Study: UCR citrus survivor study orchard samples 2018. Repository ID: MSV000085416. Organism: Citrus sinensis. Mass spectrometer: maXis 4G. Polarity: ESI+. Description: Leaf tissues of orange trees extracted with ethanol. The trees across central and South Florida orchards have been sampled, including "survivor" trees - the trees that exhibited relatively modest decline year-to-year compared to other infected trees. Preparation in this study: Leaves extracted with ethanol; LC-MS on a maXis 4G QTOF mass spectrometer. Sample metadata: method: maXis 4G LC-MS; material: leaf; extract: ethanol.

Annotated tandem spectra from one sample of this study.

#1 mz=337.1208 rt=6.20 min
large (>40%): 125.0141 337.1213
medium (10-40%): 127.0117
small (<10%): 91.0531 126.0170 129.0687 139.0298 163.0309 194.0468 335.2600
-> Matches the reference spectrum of Fenbuconazole. Formula C19H17ClN4, ion [M+H]+, structure N#CC(CCc1ccc(Cl)cc1)(Cn1cncn1)c1ccccc1. Belongs to Linear 1,3-diarylpropanoids.

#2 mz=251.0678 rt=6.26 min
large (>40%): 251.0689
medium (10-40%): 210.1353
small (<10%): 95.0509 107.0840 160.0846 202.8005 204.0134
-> No confident match or formula.

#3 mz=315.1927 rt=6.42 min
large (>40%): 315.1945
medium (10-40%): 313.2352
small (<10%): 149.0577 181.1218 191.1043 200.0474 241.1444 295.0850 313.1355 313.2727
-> Unassigned.

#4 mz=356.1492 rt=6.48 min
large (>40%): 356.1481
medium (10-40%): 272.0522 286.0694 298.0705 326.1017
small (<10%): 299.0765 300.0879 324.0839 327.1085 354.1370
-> Likely formula C20H21NO5 ([M+H]+, ion C20H22NO5+). Likely class: Quinolines and derivatives.

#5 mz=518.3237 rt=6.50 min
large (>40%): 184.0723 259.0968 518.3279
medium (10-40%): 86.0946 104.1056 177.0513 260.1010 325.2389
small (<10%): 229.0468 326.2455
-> lysophosphatidylcholine; LPC 18:3; C26H48NO7P; [M+H]+.

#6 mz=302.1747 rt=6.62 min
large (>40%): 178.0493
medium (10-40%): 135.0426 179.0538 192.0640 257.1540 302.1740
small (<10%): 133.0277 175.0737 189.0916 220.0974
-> Likely formula C18H23NO3 ([M+H]+, ion C18H24NO3+). Likely class: Prenol lipids.

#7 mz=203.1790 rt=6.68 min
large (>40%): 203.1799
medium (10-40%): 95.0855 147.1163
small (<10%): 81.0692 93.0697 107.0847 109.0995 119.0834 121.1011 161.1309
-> Ion formula C15H23+; adduct and structure open.

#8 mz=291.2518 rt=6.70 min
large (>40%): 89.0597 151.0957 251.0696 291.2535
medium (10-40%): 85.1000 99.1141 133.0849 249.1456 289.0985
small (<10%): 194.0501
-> Assigned ions: 151.0957 C6H15O4+, 85.1000 C6H13+. Likely formula C16H34O4 ([M+H]+, ion C16H35O4+). Likely class: Organooxygen compounds.
Structure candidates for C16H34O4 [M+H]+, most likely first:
- 2-[2-(2-decoxyethoxy)ethoxy]ethanol, CCCCCCCCCCOCCOCCOCCO, p=15%
- other, p=85%

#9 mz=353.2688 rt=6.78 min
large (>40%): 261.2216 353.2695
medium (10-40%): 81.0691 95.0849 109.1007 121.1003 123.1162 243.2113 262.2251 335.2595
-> Peaks explained: 261.2216 C18H29O+, 109.1007 C8H13+, 95.0849 C7H11+, 81.0691 C6H9+. Likely formula C21H36O4 ([M+H]+, ion C21H37O4+). Likely class: Fatty Acyls.

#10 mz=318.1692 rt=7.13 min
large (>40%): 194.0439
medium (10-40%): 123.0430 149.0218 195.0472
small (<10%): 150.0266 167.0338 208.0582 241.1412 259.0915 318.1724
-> Ion formula C18H24NO4+; adduct and structure open.

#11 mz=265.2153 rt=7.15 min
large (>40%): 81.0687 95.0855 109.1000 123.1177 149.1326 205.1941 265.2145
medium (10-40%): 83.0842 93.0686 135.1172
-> Ion formula C17H29O2+; adduct and structure open.

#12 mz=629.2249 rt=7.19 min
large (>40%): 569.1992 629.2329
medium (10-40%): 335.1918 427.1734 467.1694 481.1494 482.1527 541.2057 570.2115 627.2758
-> Unassigned.

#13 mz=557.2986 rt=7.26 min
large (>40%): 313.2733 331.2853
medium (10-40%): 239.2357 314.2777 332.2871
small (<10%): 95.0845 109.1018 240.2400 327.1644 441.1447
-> Main product ions: 313.2733 C19H37O3+, 239.2357 C16H31O+, 95.0845 C7H11+. Likely formula C25H48O11S ([M+H]+, ion C25H49O11S+). Likely class: Glycerolipids.

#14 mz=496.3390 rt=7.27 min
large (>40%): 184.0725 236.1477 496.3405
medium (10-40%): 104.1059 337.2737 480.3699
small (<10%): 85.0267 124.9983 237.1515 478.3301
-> Fragments: 337.2737 C21H37O3+, 184.0725 C5H15NO4P+, 104.1059 C5H14NO+. lysophosphatidylcholine; LPC 16:0; C24H50NO7P; [M+H]+.

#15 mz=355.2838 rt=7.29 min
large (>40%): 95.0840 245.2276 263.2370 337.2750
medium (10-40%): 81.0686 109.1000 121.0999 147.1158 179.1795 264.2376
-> MG 18:2, C21H38O4, [M+H]+ (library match). Compound class: monoacylglycerol.

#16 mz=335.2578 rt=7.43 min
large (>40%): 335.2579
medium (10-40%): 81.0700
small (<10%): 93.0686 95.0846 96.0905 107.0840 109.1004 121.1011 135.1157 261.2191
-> Ion formula C21H35O3+; adduct and structure open.

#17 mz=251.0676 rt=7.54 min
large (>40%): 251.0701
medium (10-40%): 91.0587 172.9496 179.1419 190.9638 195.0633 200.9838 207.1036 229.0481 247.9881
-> Unknown.

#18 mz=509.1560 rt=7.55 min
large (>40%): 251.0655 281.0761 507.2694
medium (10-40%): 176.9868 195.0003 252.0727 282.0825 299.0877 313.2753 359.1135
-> No annotation.

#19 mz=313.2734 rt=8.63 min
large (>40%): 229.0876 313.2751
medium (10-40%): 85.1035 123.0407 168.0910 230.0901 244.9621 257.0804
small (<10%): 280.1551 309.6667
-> Unassigned.

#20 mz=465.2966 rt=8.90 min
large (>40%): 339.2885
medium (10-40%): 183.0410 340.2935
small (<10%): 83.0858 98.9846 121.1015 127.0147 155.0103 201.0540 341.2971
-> Fragment formulas: 339.2885 C21H39O3+, 183.0410 C5H12O5P+, 155.0103 C3H8O5P+, 127.0147 C2H8O4P+, 83.0858 C6H11+. Likely formula C23H45O7P ([M+H]+, ion C23H46O7P+). Likely class: Glycerophospholipids.
Structure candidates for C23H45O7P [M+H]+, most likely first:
- CCCCCCCCC=CCCCCCCCC(=O)OCC(O)COP(=O)(O)OCC, p=48%
- CCCCCCCCC=CCCCCCCCC(=O)OCC(O)COP(=O)(OC)OC, p=19%
- other, p=33%

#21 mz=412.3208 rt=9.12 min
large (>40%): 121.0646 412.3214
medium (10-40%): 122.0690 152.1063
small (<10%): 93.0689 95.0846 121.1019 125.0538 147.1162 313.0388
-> Fragment formulas: 152.1063 C9H14NO+, 147.1162 C11H15+, 121.0646 C8H9O+, 93.0689 C7H9+. Ion formula C27H42NO2+; adduct and structure open.

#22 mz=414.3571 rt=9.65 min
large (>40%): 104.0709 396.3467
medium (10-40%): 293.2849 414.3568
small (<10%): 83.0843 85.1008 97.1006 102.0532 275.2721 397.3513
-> Fragment formulas: 396.3467 C24H46NO3+, 104.0709 C4H10NO2+, 97.1006 C7H13+. Ion formula C24H48NO4+; adduct and structure open. Likely class: Carboxylic acids and derivatives.

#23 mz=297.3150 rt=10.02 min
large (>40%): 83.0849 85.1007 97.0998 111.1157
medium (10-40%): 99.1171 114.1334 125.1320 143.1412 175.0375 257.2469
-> Main product ions: 111.1157 C8H15+, 97.0998 C7H13+, 85.1007 C6H13+, 83.0849 C6H11+. Ion formula C20H41O+; adduct and structure open.

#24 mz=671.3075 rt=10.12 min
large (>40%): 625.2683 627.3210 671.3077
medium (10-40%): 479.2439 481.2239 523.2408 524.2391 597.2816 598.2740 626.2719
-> Peaks explained: 627.3210 C34H40FN8O3+, 625.2683 C33H34FN8O4+, 598.2740 C32H36N7O5+. Ion C35H40FN8O5+; neutral C35H39FN8O5, RDBE 20; structure open.

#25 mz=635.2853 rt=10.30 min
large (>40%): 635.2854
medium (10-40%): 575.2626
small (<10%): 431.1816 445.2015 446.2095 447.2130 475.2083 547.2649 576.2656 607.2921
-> Likely formula C37H38N4O6 ([M+H]+, ion C37H39N4O6+). Likely class: Tetrapyrroles and derivatives.

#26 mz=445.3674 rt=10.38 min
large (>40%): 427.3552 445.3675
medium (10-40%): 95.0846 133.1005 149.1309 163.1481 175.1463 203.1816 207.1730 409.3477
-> Ion formula C29H49O3+; adduct and structure open.

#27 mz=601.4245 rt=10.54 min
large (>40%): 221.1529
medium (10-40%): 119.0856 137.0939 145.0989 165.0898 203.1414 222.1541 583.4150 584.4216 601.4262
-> Peaks explained: 583.4150 C40H55O3+, 221.1529 C14H21O2+, 203.1414 C14H19O+, 165.0898 C10H13O2+, 119.0856 C9H11+. Ion formula C40H57O4+; adduct and structure open. Likely class: Prenol lipids.

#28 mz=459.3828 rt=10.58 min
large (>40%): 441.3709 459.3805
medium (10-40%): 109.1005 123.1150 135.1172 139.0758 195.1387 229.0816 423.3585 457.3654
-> Ion formula C30H51O3+; adduct and structure open.

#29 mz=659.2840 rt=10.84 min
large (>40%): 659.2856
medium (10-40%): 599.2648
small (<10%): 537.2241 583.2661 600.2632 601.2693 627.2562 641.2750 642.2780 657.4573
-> Fragments: 641.2750 C34H40F3N4O3S+, 627.2562 C33H38F3N4O3S+, 599.2648 C32H38F3N4O2S+. C34H42F3N4O4S+ fits the precursor and fragments; [M+H]+ of C34H41F3N4O4S. Structure not assigned.

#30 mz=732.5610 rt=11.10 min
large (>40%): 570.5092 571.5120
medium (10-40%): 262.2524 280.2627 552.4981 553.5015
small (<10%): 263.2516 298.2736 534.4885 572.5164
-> Assigned ions: 570.5092 C34H68NO5+, 552.4981 C34H66NO4+. Likely formula C40H77NO10 ([M+H]+, ion C40H78NO10+). Likely class: Sphingolipids.

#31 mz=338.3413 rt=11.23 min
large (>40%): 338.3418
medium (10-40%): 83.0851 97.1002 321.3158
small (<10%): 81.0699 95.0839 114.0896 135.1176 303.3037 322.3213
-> Likely formula C22H43NO ([M+H]+, ion C22H44NO+). Likely class: Fatty Acyls.

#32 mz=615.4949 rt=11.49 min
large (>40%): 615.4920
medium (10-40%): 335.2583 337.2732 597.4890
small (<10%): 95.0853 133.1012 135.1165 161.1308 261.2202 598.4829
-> Fragment formulas: 337.2732 C21H37O3+, 335.2583 C21H35O3+, 261.2202 C18H29O+, 135.1165 C10H15+, 133.1012 C10H13+, 95.0853 C7H11+. Likely formula C39H66O5 ([M+H]+, ion C39H67O5+). Likely class: Glycerolipids.

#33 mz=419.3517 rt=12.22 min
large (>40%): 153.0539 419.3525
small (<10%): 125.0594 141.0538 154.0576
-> Likely formula C27H46O3 ([M+H]+, ion C27H47O3+).
Structure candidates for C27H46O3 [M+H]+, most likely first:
- CCCCCCCCCCCCCCCCCCCCC1=CC(=O)C=C(OC)C1=O (in silico), p=8%
- COc1c(O)cc(O)cc1CCC(C)CCCC(C)CCCC(C)CCC=C(C)C, p=4%
- other, p=88%

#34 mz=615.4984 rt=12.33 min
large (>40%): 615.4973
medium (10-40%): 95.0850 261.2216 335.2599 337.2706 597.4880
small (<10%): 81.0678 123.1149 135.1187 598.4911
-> Best ion formula, uncertain: C39H67O5+.

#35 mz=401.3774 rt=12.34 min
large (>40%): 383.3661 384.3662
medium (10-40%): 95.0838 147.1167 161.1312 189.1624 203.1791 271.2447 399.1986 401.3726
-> Ion formula C28H49O+; adduct and structure open. Likely class: Steroids and steroid derivatives.
Structure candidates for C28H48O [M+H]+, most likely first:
- Campesterol, CC(C)C(C)CCC(C)C1CCC2C3CC=C4CC(O)CCC4(C)C3CCC12C, p=25%
- 5alpha-ergost-8(9)-en3beta-ol, CC(C)C(C)CCC(C)C1CCC2C3=C(CCC21C)C1(C)CCC(O)CC1CC3, p=12%
- Fungisterol, CC(C)C(C)CCC(C)C1CCC2C3=CCC4CC(O)CCC4(C)C3CCC21C, p=10%
- 4alpha-methyl-5alpha-cholest-8-en-3beta-ol, CC(C)CCCC(C)C1CCC2C3=C(CCC21C)C1(C)CCC(O)C(C)C1CC3, p=8%
- 4alpha-methyl-5alpha-cholest-8(14)-en-3beta-ol, CC(C)CCCC(C)C1CCC2=C3CCC4C(C)C(O)CCC4(C)C3CCC21C, p=6%
- other, p=39%

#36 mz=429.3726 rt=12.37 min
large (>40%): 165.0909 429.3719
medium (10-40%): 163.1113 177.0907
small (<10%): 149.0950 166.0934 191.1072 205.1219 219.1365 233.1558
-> Ion formula C29H49O2+; adduct and structure open. Likely class: Prenol lipids.
Structure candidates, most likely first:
- Cc1c(C)c2c(c(C)c1O)C=CC(C)(CCCC(C)CCCC(C)CCCC(C)C)O2 as [M+H]+, p=12%
- Tocopherylquinone, CC1=C(C)C(=O)C(CCC(C)(O)CCCC(C)CCCC(C)CCCC(C)C)=C(C)C1=O as [M+H-H2O]+, p=9%
- Cc1c(C)c2c(c(C)c1O)CCC(C)(CCCC(C)CCCC(C)CCCC(C)(C)O)O2 as [M+H-H2O]+, p=4%
- 13-hydroxy-alpha-tocopherol, Cc1c(C)c2c(c(C)c1O)CCC(C)(CCCC(C)CCCC(C)CCCC(C)CO)O2 as [M+H-H2O]+, p=3%
- other, p=72%

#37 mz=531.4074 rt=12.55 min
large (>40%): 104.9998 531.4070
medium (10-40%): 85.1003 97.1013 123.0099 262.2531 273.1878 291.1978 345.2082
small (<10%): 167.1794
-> Peaks explained: 345.2082 C18H33O4S+, 273.1878 C15H29O2S+, 104.9998 C3H5O2S+. [M+H]+ of C30H58O5S; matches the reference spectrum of CCCCCCCCCCCCOC(=O)CCSCCC(=O)OCCCCCCC(O)CCCCC. Branching and double-bond position are not determined by this spectrum. (Organic acids and derivatives / Carboxylic acids and derivatives)

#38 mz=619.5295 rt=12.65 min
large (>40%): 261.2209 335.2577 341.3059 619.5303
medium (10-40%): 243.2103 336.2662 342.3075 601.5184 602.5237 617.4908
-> Peaks explained: 601.5184 C39H69O4+, 335.2577 C21H35O3+, 261.2209 C18H29O+. Likely formula C39H70O5 ([M+H]+, ion C39H71O5+). Likely class: Glycerolipids.
